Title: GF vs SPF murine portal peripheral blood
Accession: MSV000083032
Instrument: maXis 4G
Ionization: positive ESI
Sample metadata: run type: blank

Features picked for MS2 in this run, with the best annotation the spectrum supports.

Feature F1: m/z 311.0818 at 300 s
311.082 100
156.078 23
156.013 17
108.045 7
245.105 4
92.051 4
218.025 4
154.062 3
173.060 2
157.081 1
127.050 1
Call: Peaks explained: 245.105 C12H13N4O2+, 156.078 C6H10N3O2+, 156.013 C6H6NO2S+, 108.045 C6H6NO+. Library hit: Sulfadimethoxine; C12H14N4O4S; [M+H]+; COc1cc(NS(=O)(=O)c2ccc(N)cc2)nc(OC)n1. The isomer Sulfadoxine (COc1ncnc(NS(=O)(=O)c2ccc(N)cc2)c1OC) fits about as well.

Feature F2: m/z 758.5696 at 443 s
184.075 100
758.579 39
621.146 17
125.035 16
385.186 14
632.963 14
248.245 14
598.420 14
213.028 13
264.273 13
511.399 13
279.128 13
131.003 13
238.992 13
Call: phosphatidylcholine; PC 34:2; C42H80NO8P; [M+H]+. Sum composition; the individual chains are not resolved.

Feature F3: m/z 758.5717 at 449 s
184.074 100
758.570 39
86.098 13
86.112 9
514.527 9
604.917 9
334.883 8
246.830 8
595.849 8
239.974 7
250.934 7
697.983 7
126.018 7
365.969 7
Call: PC 34:2, C42H80NO8P, [M+H]+; phosphatidylcholine by its class-specific fragments. Sum composition; the individual chains are not resolved.

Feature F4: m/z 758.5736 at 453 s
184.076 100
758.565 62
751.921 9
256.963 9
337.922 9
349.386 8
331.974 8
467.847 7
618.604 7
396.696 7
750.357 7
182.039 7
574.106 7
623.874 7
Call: PC 34:2, C42H80NO8P, [M+H]+; phosphatidylcholine by its class-specific fragments.

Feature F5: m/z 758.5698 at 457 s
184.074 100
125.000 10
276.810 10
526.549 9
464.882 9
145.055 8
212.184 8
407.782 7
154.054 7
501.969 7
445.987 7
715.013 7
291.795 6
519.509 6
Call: Assigned ions: 184.074 C5H15NO4P+, 125.000 C2H6O4P+. Lipid: PC 34:2 (C42H80NO8P, [M+H]+).

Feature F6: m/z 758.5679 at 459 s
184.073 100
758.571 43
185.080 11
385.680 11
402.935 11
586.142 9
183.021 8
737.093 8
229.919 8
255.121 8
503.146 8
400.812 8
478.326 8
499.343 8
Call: PC 34:2, C42H80NO8P, [M+H]+; phosphatidylcholine by its class-specific fragments.

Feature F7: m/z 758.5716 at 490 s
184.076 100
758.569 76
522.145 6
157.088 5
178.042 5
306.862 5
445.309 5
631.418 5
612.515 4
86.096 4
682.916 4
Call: [M+H]+ of PC 34:2, C42H80NO8P (rule-based lipid annotation). Only the total of carbons and double bonds is known.

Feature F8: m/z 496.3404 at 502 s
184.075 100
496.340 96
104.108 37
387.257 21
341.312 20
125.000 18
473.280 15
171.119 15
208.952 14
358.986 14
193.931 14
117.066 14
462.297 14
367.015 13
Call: Lipid: LPC 16:0 (C24H50NO7P, [M+H]+). Branching and the place of the chain on the backbone are not determined.

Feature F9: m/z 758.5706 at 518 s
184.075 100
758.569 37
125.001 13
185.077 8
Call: [M+H]+ of PC 34:2, C42H80NO8P (rule-based lipid annotation).

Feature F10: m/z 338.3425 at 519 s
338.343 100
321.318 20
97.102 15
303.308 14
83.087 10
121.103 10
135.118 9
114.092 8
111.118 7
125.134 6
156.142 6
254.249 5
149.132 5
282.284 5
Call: C22H44NO+; most likely C22H43NO as [M+H]+. No structure assigned. Class: Fatty Acyls. Confidence 0.95.

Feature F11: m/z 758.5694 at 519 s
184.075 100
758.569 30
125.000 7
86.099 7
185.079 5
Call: phosphatidylcholine; PC 34:2; C42H80NO8P; [M+H]+. Only the total of carbons and double bonds is known.

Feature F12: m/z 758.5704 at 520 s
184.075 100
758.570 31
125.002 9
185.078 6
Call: PC 34:2, C42H80NO8P, [M+H]+; phosphatidylcholine by its class-specific fragments. Sum composition; the individual chains are not resolved.

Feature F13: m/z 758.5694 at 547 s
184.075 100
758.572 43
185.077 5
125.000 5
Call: Fragments are those of a phosphatidylcholine. Mass fits PC 34:2, C42H80NO8P, as [M+H]+.

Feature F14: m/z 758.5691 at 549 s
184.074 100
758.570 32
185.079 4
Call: Level 3: PC 34:2 | C42H80NO8P | [M+H]+. Only the total of carbons and double bonds is known.

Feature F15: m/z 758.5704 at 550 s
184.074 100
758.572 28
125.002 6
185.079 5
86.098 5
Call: PC 34:2, C42H80NO8P, [M+H]+; phosphatidylcholine by its class-specific fragments. Sum composition; the individual chains are not resolved.

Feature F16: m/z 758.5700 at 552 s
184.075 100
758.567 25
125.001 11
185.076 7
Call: [M+H]+ of PC 34:2, C42H80NO8P (rule-based lipid annotation).

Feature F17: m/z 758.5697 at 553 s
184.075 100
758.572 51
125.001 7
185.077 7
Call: Lipid: PC 34:2 (C42H80NO8P, [M+H]+).

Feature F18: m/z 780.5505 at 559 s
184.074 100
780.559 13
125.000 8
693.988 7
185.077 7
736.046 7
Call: PC 36:5, C44H78NO8P, [M+H]+; phosphatidylcholine by its class-specific fragments. Sum composition; the individual chains are not resolved.

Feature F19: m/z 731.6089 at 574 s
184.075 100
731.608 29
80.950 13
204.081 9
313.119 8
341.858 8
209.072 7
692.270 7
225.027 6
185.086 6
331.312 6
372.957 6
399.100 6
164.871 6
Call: Fragments: 204.081 C8H15NO3P+, 184.075 C5H15NO4P+. [M+H]+ of SM 36:1;O2, C41H83N2O6P (rule-based lipid annotation).

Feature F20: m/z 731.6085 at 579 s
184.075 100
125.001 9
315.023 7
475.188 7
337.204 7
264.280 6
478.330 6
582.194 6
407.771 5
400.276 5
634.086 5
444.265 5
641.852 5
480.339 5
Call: SM 36:1;O2, C41H83N2O6P, [M+H]+; sphingomyelin by its class-specific fragments.

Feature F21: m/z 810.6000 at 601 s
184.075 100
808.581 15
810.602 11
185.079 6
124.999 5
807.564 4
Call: Fragments are those of a phosphatidylcholine. Mass fits PC 38:4, C46H84NO8P, as [M+H]+. Sum composition; the individual chains are not resolved.

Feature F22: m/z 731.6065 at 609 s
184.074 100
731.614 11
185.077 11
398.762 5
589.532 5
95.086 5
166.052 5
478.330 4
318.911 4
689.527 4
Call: The ion is C41H84N2O6P+. Class: Sphingolipids. Confidence 1.00.

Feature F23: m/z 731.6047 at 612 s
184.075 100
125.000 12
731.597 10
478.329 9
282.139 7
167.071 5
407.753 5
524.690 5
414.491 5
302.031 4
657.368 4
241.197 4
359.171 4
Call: Level 3: SM 36:1;O2 | C41H83N2O6P | [M+H]+.

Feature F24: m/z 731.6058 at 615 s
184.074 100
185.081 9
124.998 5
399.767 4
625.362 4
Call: sphingomyelin; SM 36:1;O2; C41H83N2O6P; [M+H]+. Only the total of carbons and double bonds is known.

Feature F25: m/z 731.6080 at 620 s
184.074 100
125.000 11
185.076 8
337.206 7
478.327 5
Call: Peaks explained: 184.074 C5H15NO4P+, 125.000 C4HN2O3+. Lipid: SM 36:1;O2 (C41H83N2O6P, [M+H]+).

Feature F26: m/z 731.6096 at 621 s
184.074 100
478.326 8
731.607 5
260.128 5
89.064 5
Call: Level 3: SM 36:1;O2 | C41H83N2O6P | [M+H]+. Sum composition; the individual chains are not resolved.

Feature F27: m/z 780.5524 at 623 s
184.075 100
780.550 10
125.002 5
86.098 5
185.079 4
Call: C44H79NO8P+; most likely C44H78NO8P as [M+H]+. No structure assigned. Class: Glycerophospholipids. Confidence 0.99.

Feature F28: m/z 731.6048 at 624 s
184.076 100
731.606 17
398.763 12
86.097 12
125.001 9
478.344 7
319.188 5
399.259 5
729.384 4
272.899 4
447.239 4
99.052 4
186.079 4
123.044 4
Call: Assigned ions: 184.076 C12H10NO+, 125.001 C2H6O4P+, 123.044 C7H7O2+, 86.097 C5H12N+. The ion is C41H84N2O6P+. Class: Sphingolipids. Confidence 0.99.

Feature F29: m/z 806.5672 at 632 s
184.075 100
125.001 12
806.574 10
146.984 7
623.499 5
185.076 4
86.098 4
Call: Fragment formulas: 184.075 C5H15NO4P+, 125.001 C2H6O4P+, 86.098 C5H12N+. C46H81NO8P+; most likely C46H80NO8P as [M+H]+. No structure assigned. Class: Glycerophospholipids. Confidence 0.92.

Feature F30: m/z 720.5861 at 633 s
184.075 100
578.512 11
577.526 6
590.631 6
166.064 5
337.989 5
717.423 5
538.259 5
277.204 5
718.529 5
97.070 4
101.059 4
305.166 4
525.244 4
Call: Lipid: PC O-32:0 (C40H82NO7P, [M+H]+).

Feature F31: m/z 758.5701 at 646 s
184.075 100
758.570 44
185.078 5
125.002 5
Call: phosphatidylcholine; PC 34:2; C42H80NO8P; [M+H]+.

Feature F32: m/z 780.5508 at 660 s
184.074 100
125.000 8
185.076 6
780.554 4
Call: C44H79NO8P+; most likely C44H78NO8P as [M+H]+. No structure assigned. Class: Glycerophospholipids. Confidence 0.99.

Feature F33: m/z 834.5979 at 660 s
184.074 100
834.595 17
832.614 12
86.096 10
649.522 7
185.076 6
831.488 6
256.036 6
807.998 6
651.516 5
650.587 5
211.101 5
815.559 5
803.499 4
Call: Lipid: PC 40:6 (C48H84NO8P, [M+H]+). Only the total of carbons and double bonds is known.
